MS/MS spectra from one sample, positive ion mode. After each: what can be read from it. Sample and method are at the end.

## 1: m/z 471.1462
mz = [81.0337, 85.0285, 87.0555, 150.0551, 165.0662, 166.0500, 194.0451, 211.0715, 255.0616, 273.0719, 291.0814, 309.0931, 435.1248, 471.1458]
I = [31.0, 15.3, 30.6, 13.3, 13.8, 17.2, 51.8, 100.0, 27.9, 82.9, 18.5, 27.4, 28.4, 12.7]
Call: Likely formula C16H26N2O14 ([M+H]+, ion C16H27N2O14+). (p = 0.95). Eluted at 10.0 min. Energy setting: 30.
Annotated peaks: 81.0337 = C5H5O+; 85.0285 = C4H5O2+; 87.0555 = C3H7N2O+; 150.0551 = C8H8NO2+; 165.0662 = C8H9N2O2+; 166.0500 = C8H8NO3+; 194.0451 = C9H8NO4+; 211.0715 = C9H11N2O4+; 255.0616 = C10H11N2O6+; 273.0719 = C10H13N2O7+; 309.0931 = C10H17N2O9+; 435.1248 = C16H23N2O12+ loss of 2 H2O; 471.1458 = C16H27N2O14+ (precursor)

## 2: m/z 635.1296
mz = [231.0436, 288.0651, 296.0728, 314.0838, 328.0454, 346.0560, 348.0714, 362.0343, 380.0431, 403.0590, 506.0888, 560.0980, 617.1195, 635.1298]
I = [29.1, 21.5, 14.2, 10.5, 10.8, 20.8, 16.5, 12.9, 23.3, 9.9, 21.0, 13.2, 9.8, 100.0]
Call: Ion C24H21F2N8O11+; neutral C24H20F2N8O11, RDBE 18; structure open. Eluted at 10.1 min. Energy setting: 30.
Annotated peaks: 560.0980 = C22H16F2N7O9+ loss of C2H5NO2; 617.1195 = C24H19F2N8O10+ loss of H2O; 635.1298 = C24H21F2N8O11+ (precursor)

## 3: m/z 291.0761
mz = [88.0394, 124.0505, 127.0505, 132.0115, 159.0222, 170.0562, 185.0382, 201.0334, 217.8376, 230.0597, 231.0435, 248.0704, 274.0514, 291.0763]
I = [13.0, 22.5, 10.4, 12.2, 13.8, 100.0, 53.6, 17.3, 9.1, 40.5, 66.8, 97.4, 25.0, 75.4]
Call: Likely formula C9H14N4O5S ([M+H]+, ion C9H15N4O5S+). (p = 0.94). Eluted at 10.1 min. Energy setting: 30.
Annotated peaks: 88.0394 = C3H6NO2+; 124.0505 = C5H6N3O+; 127.0505 = C5H7N2O2+; 132.0115 = C4H6NO2S+; 159.0222 = C5H7N2O2S+; 170.0562 = C6H8N3O3+; 185.0382 = C7H9N2O2S+; 201.0334 = C7H9N2O3S+ loss of C2H6N2O2; 230.0597 = C8H12N3O3S+ loss of CH3NO2; 231.0435 = C8H11N2O4S+ loss of CH4N2O; 248.0704 = C8H14N3O4S+ loss of HNCO; 291.0763 = C9H15N4O5S+ (precursor)

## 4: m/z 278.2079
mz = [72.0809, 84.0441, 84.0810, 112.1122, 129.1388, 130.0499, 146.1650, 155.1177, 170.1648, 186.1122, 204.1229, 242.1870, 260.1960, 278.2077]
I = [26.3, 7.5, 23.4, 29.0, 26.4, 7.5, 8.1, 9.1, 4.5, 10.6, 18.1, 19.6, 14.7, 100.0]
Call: Likely formula C12H27N3O4 ([M+H]+, ion C12H28N3O4+). (p = 0.93). Eluted at 10.2 min. Energy setting: 30.
Annotated peaks: 72.0809 = C4H10N+; 84.0441 = C4H6NO+; 84.0810 = C5H10N+; 112.1122 = C7H14N+; 129.1388 = C7H17N2+; 130.0499 = C5H8NO3+; 146.1650 = C7H20N3+; 170.1648 = C9H20N3+; 186.1122 = C9H16NO3+ loss of C3H12N2O; 204.1229 = C9H18NO4+ loss of C3H10N2; 242.1870 = C12H24N3O2+ loss of 2 H2O; 278.2077 = C12H28N3O4+ (precursor)

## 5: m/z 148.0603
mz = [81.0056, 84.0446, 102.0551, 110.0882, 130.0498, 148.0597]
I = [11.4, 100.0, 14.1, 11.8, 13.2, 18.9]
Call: Likely formula C5H9NO4 ([M+H]+, ion C5H10NO4+). (p = 0.78). Eluted at 13.0 min. Energy setting: 30.
Annotated peaks: 84.0446 = C4H6NO+ loss of CH2O2 + H2O; 102.0551 = C4H8NO2+ loss of CH2O2; 130.0498 = C5H8NO3+ loss of H2O; 148.0597 = C5H10NO4+ (precursor)
Chance of each structure for C5H9NO4 [M+H]+: 0.36 glutamic acid, NC(CCC(=O)O)C(=O)O; 0.04 4-Hydroxyglutamate semialdehyde, NC(CC(O)C=O)C(=O)O; 0.60 something else

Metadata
Organism or sample type: Arabidopsis thaliana
Acquired on: Thermo Q Exactive HF hybrid Orbitrap
Method: HILIC amide, positive mode
Material: plant tissue
Project: Arabidopsis Nit1 knockout metabolomics
Accession: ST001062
